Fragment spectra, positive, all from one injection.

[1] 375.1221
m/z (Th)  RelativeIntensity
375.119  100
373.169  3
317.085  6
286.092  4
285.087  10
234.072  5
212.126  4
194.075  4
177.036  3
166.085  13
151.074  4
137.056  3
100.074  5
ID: No confident match or formula. RT 151 s.

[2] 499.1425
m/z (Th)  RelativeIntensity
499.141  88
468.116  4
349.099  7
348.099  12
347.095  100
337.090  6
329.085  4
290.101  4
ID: C20H28NaO13+; most likely C20H28O13 as [M+Na]+. No structure assigned. Likely class: Organooxygen compounds. Estimated probability 0.97. RT 155 s.
Peak assignments: 499.141 C20H28NaO13+ (precursor); 347.095 C14H19O10+ (C6H9NaO3 lost); 337.090 C16H17O8+ (C4H11NaO5 lost); 329.085 C14H17O9+ (C6H11NaO4 lost)

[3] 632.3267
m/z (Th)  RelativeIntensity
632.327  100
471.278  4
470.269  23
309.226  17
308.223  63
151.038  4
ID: No confident match or formula. RT 158 s.

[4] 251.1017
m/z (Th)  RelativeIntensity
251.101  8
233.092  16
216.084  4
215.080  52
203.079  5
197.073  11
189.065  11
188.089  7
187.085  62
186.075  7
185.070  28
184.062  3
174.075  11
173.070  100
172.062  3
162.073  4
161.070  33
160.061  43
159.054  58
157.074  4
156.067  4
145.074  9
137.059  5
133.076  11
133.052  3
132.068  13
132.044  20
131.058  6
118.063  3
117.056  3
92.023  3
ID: C12H15N2O4+; most likely C12H14N2O4 as [M+H]+. No structure assigned. Estimated probability 0.99. RT 173 s.
Peak assignments: 251.101 C12H15N2O4+ (precursor); 215.080 C12H11N2O2+ (2 H2O lost); 203.079 C11H11N2O2+ (CH4O2 lost); 189.065 C10H9N2O2+ (C2H6O2 lost); 187.085 C11H11N2O+ (CH2O2 + H2O lost); 185.070 C11H9N2O+ (CH6O3 lost); 173.070 C10H9N2O+ (C2H6O3 lost); 161.070 C9H9N2O+ (C3H6O3 lost); 160.061 C9H8N2O+•; 159.054 C9H7N2O+ (C3H8O3 lost); 137.059 C8H9O2+ (C4H6N2O2 lost); 133.076 C8H9N2+ (C4H6O4 lost); 132.068 C8H8N2+•; 132.044 C8H6NO+ (C4H9NO3 lost)
Ranked candidates for C12H14N2O4 [M+H]+: 2-(furan-2-yl)-5-(2S,3S,4-trihydroxybutyl)pyrazine, OCC(O)C(O)Cc1cnc(-c2ccco2)cn1 18%; 2-(furan-2-yl)-6-(2S,3S,4-trihydroxybutyl)pyrazine, OCC(O)C(O)Cc1cncc(-c2ccco2)n1 12%; OCC(O)C(O)C(O)c1cnc2ccccc2n1 5%; none of these 65%

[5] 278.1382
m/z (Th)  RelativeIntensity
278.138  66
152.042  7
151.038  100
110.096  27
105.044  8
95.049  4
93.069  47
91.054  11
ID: [M+H]+ of Convolidine (C15H19NO4); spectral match. COc1cc(C(=O)OC2CC3CCC(C2)N3)ccc1O A positional isomer or stereoisomer could give the same spectrum. Class: Benzenoids / Benzene and substituted derivatives. RT 183 s.
Peak assignments: 278.138 C15H20NO4+ (precursor); 151.038 C8H7O3+ (*C(=O)c1ccc(O)c(OC)c1); 110.096 C7H12N+ (*C1CC2CCC(C1)N2); 93.069 C7H9+ (C8H11NO4 lost); 91.054 C7H7+ (C8H13NO4 lost)

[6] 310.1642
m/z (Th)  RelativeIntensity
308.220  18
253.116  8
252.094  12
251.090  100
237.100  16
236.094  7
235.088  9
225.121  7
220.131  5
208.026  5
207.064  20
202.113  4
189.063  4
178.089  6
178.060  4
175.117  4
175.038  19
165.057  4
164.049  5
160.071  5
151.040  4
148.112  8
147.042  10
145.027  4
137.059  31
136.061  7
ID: The ion is C16H24NO5+. Likely class: Cinnamic acids and derivatives. Estimated probability 0.99. RT 187 s.
Peak assignments: 251.090 C13H15O5+ (C3H9N lost); 207.064 C11H11O4+ (C5H13NO lost); 148.112 C10H14N+ (C6H10O5 lost); 145.027 C9H5O2+ (C7H19NO3 lost); 137.059 C8H9O2+ (C8H15NO3 lost)

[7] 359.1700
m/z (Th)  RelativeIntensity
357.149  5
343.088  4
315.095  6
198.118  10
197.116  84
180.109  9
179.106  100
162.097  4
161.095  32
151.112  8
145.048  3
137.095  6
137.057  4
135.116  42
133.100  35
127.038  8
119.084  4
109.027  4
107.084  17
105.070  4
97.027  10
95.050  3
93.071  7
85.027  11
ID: C17H27O8+; most likely C17H26O8 as [M+H]+. No structure assigned. Estimated probability 0.98. RT 192 s.
Peak assignments: 197.116 C11H17O3+ (C6H10O5 lost); 179.106 C11H15O2+ (C6H12O6 lost); 161.095 C11H13O+ (C6H14O7 lost); 151.112 C10H15O+; 137.095 C9H13O+; 135.116 C10H15+; 133.100 C10H13+; 127.038 C6H7O3+; 119.084 C9H11+; 109.027 C6H5O2+; 107.084 C8H11+; 97.027 C5H5O2+; 85.027 C4H5O2+
Ranked candidates for C17H26O8 [M+H]+: CC1(C)CC(OC2OC(CO)C(O)C(O)C2O)CC2(C)OC(=O)C=C12 49%; none of these 51%

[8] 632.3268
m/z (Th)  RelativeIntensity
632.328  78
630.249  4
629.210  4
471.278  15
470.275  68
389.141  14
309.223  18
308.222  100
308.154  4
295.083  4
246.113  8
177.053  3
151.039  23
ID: Unknown. RT 195 s.

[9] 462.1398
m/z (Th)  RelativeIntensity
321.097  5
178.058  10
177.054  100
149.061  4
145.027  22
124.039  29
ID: C22H24NO10+; most likely C22H23NO10 as [M+H]+. No structure assigned. Likely class: Cinnamic acids and derivatives. Estimated probability 0.95. RT 196 s.
Peak assignments: 177.054 C10H9O3+; 145.027 C9H5O2+; 124.039 C6H6NO2+
Ranked candidates for C22H23NO10 [M+H]+: COc1cc(C=CC(=O)OCC2OC(OC(=O)c3cccnc3)C(O)C(O)C2O)ccc1O (in silico) 10%; COc1cc(C=CC(=O)OCC2OC([n+]3cccc(C(=O)[O-])c3)C(O)C(O)C2O)ccc1O (in silico) 6%; none of these 84%

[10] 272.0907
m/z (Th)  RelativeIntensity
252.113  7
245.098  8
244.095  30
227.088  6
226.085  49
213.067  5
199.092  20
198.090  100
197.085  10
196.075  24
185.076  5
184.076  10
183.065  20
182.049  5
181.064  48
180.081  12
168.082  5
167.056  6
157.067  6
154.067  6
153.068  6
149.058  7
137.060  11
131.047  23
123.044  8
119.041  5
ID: C15H14NO4+; most likely C15H13NO4 as [M+H]+. No structure assigned. Estimated probability 0.91. RT 197 s.
Peak assignments: 244.095 C14H14NO3+ (CO lost); 226.085 C14H12NO2+ (CH2O2 lost); 198.090 C13H12NO+ (C2H2O3 lost); 196.075 C13H10NO+ (C2H4O3 lost); 183.065 C9H11O4+ (C6H3N lost); 181.064 C13H9O+ (C2H5NO3 lost); 180.081 C13H10N+ (C2H4O4 lost); 153.068 C12H9+ (C3H5NO4 lost); 149.058 C9H9O2+ (C6H5NO2 lost); 137.060 C8H9O2+ (C7H5NO2 lost); 123.044 C7H7O2+ (C8H7NO2 lost)

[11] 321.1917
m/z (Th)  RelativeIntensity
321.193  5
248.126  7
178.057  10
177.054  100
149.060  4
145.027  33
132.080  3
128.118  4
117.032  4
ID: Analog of Feruloyl agmatine (COc1cc(C=CC(=O)NCCCCN=C(N)N)ccc1O); mass difference +14.0157, +CH2. So [M+H]+ of C16H24N4O3. Reads as one more CH2 (methylated form or homolog). The link is tentative. RT 201 s.
Peak assignments: 321.193 C16H25N4O3+ (precursor); 248.126 C14H18NO3+ (C2H7N3 lost); 177.054 C10H9O3+ (C6H16N4 lost); 149.060 C9H9O2+ (C7H16N4O lost); 145.027 C9H5O2+ (C7H20N4O lost); 128.118 C6H14N3+ (C10H11NO3 lost)

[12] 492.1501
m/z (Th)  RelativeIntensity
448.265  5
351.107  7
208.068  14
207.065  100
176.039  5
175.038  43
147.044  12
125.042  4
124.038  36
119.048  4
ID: C23H26NO11+; most likely C23H25NO11 as [M+H]+. No structure assigned. Likely class: Cinnamic acids and derivatives. Estimated probability 0.95. RT 201 s.
Peak assignments: 207.065 C11H11O4+; 175.038 C10H7O3+; 147.044 C9H7O2+; 124.038 C6H6NO2+
Ranked candidates for C23H25NO11 [M+H]+: COc1cc(C=CC(=O)OCC2OC(OC(=O)c3cccnc3)C(O)C(O)C2O)cc(OC)c1O (in silico) 21%; none of these 79%

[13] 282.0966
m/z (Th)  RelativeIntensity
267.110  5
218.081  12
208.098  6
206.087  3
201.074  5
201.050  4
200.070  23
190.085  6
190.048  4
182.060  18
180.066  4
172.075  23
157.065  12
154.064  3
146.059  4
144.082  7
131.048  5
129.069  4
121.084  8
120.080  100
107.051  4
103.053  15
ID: C13H16NO6+; most likely C13H15NO6 as [M+H]+. No structure assigned. Likely class: Carboxylic acids and derivatives. Estimated probability 0.94. RT 202 s.
Peak assignments: 218.081 C12H12NO3+ (CH2O2 + H2O lost); 200.070 C12H10NO2+ (CH6O4 lost); 190.085 C11H12NO2+ (C2H4O4 lost); 182.060 C12H8NO+ (CH8O5 lost); 172.075 C11H10NO+ (C2H6O5 lost); 131.048 C9H7O+ (C4H9NO5 lost); 120.080 C8H10N+ (C5H6O6 lost); 103.053 C8H7+ (C5H9NO6 lost)
Ranked candidates for C13H15NO6 [M+H]+: O=C(O)CC(O)C(=O)NC(Cc1ccccc1)C(=O)O (in silico) 15%; O=C(CC(O)C(=O)O)NC(Cc1ccccc1)C(=O)O (in silico) 7%; none of these 78%

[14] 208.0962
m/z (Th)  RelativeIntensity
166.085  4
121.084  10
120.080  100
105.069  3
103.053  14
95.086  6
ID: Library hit: N-acetylphenylalanine; C11H13NO3; [M+H]+; CC(=O)NC(Cc1ccccc1)C(=O)O. (Carboxylic acids and derivatives). RT 203 s.
Peak assignments: 166.085 C9H12NO2+ (C2H2O lost); 120.080 C8H10N+ phenylalanine immonium; 103.053 C8H7+ (C3H7NO3 lost)

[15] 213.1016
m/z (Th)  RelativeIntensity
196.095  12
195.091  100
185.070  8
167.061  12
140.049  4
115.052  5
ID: C13H13N2O+; most likely C13H12N2O as [M+H]+. No structure assigned. Estimated probability 0.96. RT 206 s.
Peak assignments: 195.091 C13H11N2+ (H2O lost); 185.070 C11H9N2O+ (C2H4 lost)
Ranked candidates for C13H12N2O [M+H]+: Cordysinin C, CC(O)c1nccc2c1[nH]c1ccccc12 24%; 2-(9H-beta-Carbolin-1-yl)ethanol, OCCc1nccc2c1[nH]c1ccccc12 17%; 2-(1H-perimidin-2-yl)ethanol, OCCC1=Nc2cccc3cccc(c23)N1 6%; 1-(1H-perimidin-2-yl)ethanol, CC(O)C1=Nc2cccc3cccc(c23)N1 5%; none of these 48%

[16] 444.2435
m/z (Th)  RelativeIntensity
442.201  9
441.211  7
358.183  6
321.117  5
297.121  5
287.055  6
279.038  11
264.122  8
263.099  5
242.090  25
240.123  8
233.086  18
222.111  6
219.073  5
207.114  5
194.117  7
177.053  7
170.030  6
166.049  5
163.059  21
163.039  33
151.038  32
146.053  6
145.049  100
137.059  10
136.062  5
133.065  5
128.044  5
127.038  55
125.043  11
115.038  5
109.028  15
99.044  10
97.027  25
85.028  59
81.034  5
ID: C18H38NO11+; most likely C18H34O11 as [M+NH4]+. No structure assigned. Estimated probability 0.94. RT 211 s.
Peak assignments: 358.183 C17H28NO7+ (CH10O4 lost); 222.111 C12H16NO3+; 194.117 C11H16NO2+; 166.049 C8H8NO3+; 163.059 C6H11O5+; 163.039 C9H7O3+; 151.038 C8H7O3+; 145.049 C6H9O4+; 137.059 C8H9O2+; 127.038 C6H7O3+; 125.043 C3H9O5+; 115.038 C5H7O3+; 109.028 C6H5O2+; 99.044 C5H7O2+; 97.027 C5H5O2+; 85.028 C4H5O2+

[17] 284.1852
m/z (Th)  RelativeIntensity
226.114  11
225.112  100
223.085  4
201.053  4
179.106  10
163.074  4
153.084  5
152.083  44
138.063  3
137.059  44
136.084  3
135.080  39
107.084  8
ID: The ion is C15H26NO4+. Estimated probability 1.00. RT 216 s.
Peak assignments: 225.112 C12H17O4+ (C3H9N lost); 179.106 C11H15O2+ (C4H11NO2 lost); 152.083 C9H12O2+•; 137.059 C8H9O2+ (C7H17NO2 lost); 135.080 C9H11O+ (C6H15NO3 lost); 107.084 C8H11+ (C7H15NO4 lost)

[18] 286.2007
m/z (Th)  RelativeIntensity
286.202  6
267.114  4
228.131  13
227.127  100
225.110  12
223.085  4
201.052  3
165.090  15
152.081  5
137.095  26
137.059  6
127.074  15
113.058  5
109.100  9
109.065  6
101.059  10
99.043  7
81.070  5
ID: The ion is C15H28NO4+. Estimated probability 0.99. RT 219 s.
Peak assignments: 286.202 C15H28NO4+ (precursor); 227.127 C12H19O4+ (C3H9N lost); 137.095 C9H13O+ (C6H15NO3 lost); 137.059 C8H9O2+ (C7H19NO2 lost); 127.074 C7H11O2+ (C8H17NO2 lost); 113.058 C6H9O2+ (C9H19NO2 lost); 109.100 C8H13+ (C7H15NO4 lost); 109.065 C7H9O+ (C8H19NO3 lost); 101.059 C5H9O2+ (C10H19NO2 lost); 99.043 C5H7O2+ (C10H21NO2 lost); 81.070 C6H9+

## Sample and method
Source given for the study: food metagenome
MS platform: maXis
Sample metadata: extract: ethanol-water; method: C18 reverse phase, positive ESI, maXis Impact HD; material: food
Study: GFOP - Food - Plate1-26;28
Tags: Food, Global FoodOmics, GFOP, Beverage
MassIVE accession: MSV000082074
